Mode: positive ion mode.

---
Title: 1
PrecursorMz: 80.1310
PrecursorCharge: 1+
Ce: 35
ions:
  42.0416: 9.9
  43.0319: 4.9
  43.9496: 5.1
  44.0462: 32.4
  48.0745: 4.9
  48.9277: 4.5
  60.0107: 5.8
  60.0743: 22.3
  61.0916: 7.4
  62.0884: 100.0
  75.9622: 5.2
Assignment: No confident match or formula. Elutes at 522 s.

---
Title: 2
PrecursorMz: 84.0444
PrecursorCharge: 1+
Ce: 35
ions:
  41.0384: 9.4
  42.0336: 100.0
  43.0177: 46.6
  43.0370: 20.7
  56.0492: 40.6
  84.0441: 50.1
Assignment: The ion is C4H6NO+. Possibly formed in the source. Confidence 0.97. Elutes at 519 s.
Peaks:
m/z 84.0441 precursor
m/z 56.0492 C3H6N+ loss of CO
m/z 43.0177 C2H3O+ loss of C2H3N
m/z 42.0336 C2H4N+ loss of C2H2O
m/z 41.0384 C3H5+ loss of HNCO

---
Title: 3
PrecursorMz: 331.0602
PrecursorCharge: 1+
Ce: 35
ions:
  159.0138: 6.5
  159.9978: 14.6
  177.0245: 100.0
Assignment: No confident match or formula. Elutes at 518 s.

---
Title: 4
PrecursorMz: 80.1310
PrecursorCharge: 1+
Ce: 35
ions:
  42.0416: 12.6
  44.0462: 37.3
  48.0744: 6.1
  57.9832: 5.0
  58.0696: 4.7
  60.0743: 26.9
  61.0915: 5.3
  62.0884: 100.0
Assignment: Not annotated. Elutes at 516 s.

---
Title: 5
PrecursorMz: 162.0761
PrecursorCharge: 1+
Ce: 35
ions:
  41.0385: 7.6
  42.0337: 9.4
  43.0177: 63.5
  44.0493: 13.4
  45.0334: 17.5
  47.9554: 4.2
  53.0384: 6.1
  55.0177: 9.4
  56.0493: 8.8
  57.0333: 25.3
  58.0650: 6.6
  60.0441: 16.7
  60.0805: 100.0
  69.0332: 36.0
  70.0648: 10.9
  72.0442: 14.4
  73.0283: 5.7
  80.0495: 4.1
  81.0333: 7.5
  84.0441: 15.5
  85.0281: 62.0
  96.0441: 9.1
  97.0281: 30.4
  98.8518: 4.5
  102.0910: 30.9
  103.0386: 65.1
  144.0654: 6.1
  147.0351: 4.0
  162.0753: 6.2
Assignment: The ion is C6H12NO4+. Confidence 0.99. Elutes at 520 s.
Peaks:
m/z 162.0753 precursor
m/z 144.0654 C6H10NO3+ loss of H2O
m/z 103.0386 C4H7O3+ loss of C2H5NO
m/z 97.0281 C5H5O2+ loss of CH7NO2
m/z 96.0441 C5H6NO+ loss of CH6O3
m/z 85.0281 C4H5O2+ loss of C2H7NO2
m/z 84.0441 C4H6NO+ loss of C2H6O3
m/z 81.0333 C5H5O+ loss of CH7NO3
m/z 80.0495 C5H6N+ loss of CH6O4
m/z 73.0283 C3H5O2+ loss of C3H7NO2
m/z 72.0442 C3H6NO+ loss of C3H6O3
m/z 70.0648 C4H8N+ loss of C2H4O4
m/z 69.0332 C4H5O+ loss of C2H7NO3
m/z 60.0805 C3H10N+ loss of C3H2O4
m/z 60.0441 C2H6NO+ loss of C4H6O3
m/z 58.0650 C3H8N+ loss of C3H4O4
m/z 57.0333 C3H5O+ loss of C3H7NO3
m/z 56.0493 C3H6N+ loss of C3H6O4
m/z 55.0177 C3H3O+ loss of C3H9NO3
m/z 53.0384 C4H5+ loss of C2H7NO4
m/z 45.0334 C2H5O+ loss of C4H7NO3
m/z 44.0493 C2H6N+ loss of C4H6O4
m/z 43.0177 C2H3O+ loss of C4H9NO3
m/z 42.0337 C2H4N+ loss of C4H8O4
m/z 41.0385 C3H5+ loss of C3H7NO4
Chance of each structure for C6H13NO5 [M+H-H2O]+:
2-amino-6-(hydroxymethyl)oxane-3,4,5-triol, NC1OC(CO)C(O)C(O)C1O, p=25%
3-amino-3-deoxy-glucopyranose, NC1C(O)C(O)OC(CO)C1O, p=11%
Glucosamine, NC1C(O)OC(CO)C(O)C1O, p=7%
not listed, p=57%

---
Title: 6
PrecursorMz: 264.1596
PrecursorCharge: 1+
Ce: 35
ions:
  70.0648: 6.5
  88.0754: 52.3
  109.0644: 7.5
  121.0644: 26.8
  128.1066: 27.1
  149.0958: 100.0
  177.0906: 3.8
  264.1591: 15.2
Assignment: The ion is C15H22NO3+. Class: Organooxygen compounds. Confidence 1.00. Elutes at 517 s.
Peaks:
m/z 264.1591 precursor
m/z 149.0958 C10H13O+ loss of C5H9NO2
m/z 128.1066 C7H14NO+ loss of C8H8O2
m/z 121.0644 C8H9O+ loss of C7H13NO2
m/z 109.0644 C7H9O+ loss of C8H13NO2
m/z 88.0754 C4H10NO+ loss of C11H12O2
m/z 70.0648 C4H8N+ loss of C11H14O3

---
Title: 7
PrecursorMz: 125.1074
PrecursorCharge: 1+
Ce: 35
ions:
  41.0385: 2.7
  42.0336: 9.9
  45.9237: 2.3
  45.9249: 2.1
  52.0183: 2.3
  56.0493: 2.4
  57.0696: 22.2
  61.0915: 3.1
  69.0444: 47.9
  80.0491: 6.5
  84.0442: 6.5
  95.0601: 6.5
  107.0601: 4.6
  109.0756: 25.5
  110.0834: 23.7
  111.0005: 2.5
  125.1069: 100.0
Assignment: The ion is C7H13N2+. Class: Azoles. Confidence 1.00. Elutes at 519 s.
Peaks:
m/z 125.1069 precursor
m/z 109.0756 C6H9N2+ loss of CH4
m/z 95.0601 C5H7N2+ loss of C2H6
m/z 80.0491 C5H6N+ loss of C2H7N
m/z 69.0444 C3H5N2+ loss of C4H8
m/z 57.0696 C4H9+ loss of C3H4N2
m/z 56.0493 C3H6N+ loss of C4H7N
m/z 52.0183 C3H2N+ loss of C4H11N
m/z 42.0336 C2H4N+ loss of C5H9N
m/z 41.0385 C3H5+ loss of C4H8N2

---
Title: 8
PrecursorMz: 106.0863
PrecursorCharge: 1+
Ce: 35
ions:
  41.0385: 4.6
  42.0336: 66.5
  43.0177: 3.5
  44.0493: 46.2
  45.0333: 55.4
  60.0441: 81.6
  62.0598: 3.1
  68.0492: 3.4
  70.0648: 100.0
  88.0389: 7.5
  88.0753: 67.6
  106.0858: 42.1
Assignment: [M+H]+ of C4H11NO2. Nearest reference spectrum Diethanolamine, OCCNCCO; the fit is partial, so an isomer is as likely. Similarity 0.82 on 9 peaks. Elutes at 519 s.
Peaks:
m/z 106.0858 precursor
m/z 88.0753 C4H10NO+ loss of H2O
m/z 70.0648 C4H8N+ loss of 2 H2O
m/z 62.0598 C2H8NO+ loss of C2H4O
m/z 45.0333 C2H5O+ loss of C2H7NO
m/z 44.0493 C2H6N+ loss of C2H6O2
m/z 42.0336 C2H4N+ loss of C2H8O2
m/z 41.0385 C3H5+ loss of CH7NO2

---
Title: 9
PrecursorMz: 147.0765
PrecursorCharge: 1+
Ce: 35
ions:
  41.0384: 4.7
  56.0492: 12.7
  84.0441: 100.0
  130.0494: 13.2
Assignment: [M+H]+ of Glutamine (C5H10N2O3); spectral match. N=C(O)CCC(N)C(=O)O. Elutes at 520 s.
Peaks:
m/z 130.0494 C5H8NO3+ loss of NH3
m/z 84.0441 C4H6NO+ loss of CH5NO2
m/z 56.0492 C3H6N+ loss of C2H5NO3

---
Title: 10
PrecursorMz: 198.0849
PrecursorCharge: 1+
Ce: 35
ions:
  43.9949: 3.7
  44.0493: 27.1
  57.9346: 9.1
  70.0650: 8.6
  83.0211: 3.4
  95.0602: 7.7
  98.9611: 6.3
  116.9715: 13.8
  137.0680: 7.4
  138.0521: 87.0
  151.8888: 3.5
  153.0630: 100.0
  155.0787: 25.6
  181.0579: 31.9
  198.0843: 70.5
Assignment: Neutral formula C6H13N3O3 ([M+Na]+); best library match Citrulline, SMILES NC(=O)NCCCC(N)C(=O)O. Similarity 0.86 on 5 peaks. Elutes at 520 s.
Peaks:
m/z 198.0843 precursor
m/z 181.0579 C6H10N2NaO3+ loss of NH3
m/z 155.0787 C5H12N2NaO2+ loss of HNCO
m/z 153.0630 C5H10N2NaO2+ loss of CH3NO
m/z 138.0521 C5H9NNaO2+ loss of CH4N2O
m/z 137.0680 C5H10N2NaO+ loss of CH3NO2

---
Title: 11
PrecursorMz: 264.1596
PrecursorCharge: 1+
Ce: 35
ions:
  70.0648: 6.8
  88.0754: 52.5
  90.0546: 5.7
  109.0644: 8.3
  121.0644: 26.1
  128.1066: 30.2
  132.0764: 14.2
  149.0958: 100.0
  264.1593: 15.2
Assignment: The ion is C15H22NO3+. Confidence 1.00. Elutes at 522 s.
Peaks:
m/z 264.1593 precursor
m/z 149.0958 C10H13O+ loss of C5H9NO2
m/z 128.1066 C7H14NO+ loss of C8H8O2
m/z 121.0644 C8H9O+ loss of C7H13NO2
m/z 109.0644 C7H9O+ loss of C8H13NO2
m/z 90.0546 C3H8NO2+ loss of C12H14O
m/z 88.0754 C4H10NO+ loss of C11H12O2
m/z 70.0648 C4H8N+ loss of C11H14O3

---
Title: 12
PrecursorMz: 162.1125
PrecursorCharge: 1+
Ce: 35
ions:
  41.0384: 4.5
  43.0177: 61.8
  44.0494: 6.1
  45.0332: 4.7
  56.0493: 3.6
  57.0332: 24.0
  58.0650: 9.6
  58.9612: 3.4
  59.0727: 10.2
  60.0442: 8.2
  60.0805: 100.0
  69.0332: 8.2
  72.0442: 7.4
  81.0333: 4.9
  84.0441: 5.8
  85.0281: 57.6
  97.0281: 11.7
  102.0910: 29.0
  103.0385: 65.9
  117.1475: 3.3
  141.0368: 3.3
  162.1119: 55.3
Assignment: The ion is C7H16NO3+. Confidence 1.00. Elutes at 517 s.
Peaks:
m/z 162.1119 precursor
m/z 103.0385 C4H7O3+ loss of C3H9N
m/z 102.0910 C5H12NO+ loss of C2H4O2
m/z 85.0281 C4H5O2+ loss of C3H11NO
m/z 84.0441 C4H6NO+ loss of C3H10O2
m/z 81.0333 C5H5O+ loss of C2H11NO2
m/z 72.0442 C3H6NO+ loss of C4H10O2
m/z 69.0332 C4H5O+ loss of C3H11NO2
m/z 60.0805 C3H10N+ loss of C4H6O3
m/z 60.0442 C2H6NO+ loss of C5H10O2
m/z 58.0650 C3H8N+ loss of C4H8O3
m/z 57.0332 C3H5O+ loss of C4H11NO2
m/z 45.0332 C2H5O+ loss of C5H11NO2
m/z 44.0494 C2H6N+ loss of C5H10O3
m/z 43.0177 C2H3O+ loss of C5H13NO2
m/z 41.0384 C3H5+ loss of C4H11NO3

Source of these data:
Species: Homo sapiens
Mass spectrometer: Thermo Orbitrap Fusion Lumos Tribrid
Time: day 28 after CAR T infusion
Clinical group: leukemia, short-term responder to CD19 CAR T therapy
Method: HILIC positive
Material: bone marrow serum
Treatment: CD19 CAR T cell therapy
This injection: sample source: Bone marrow serum
Data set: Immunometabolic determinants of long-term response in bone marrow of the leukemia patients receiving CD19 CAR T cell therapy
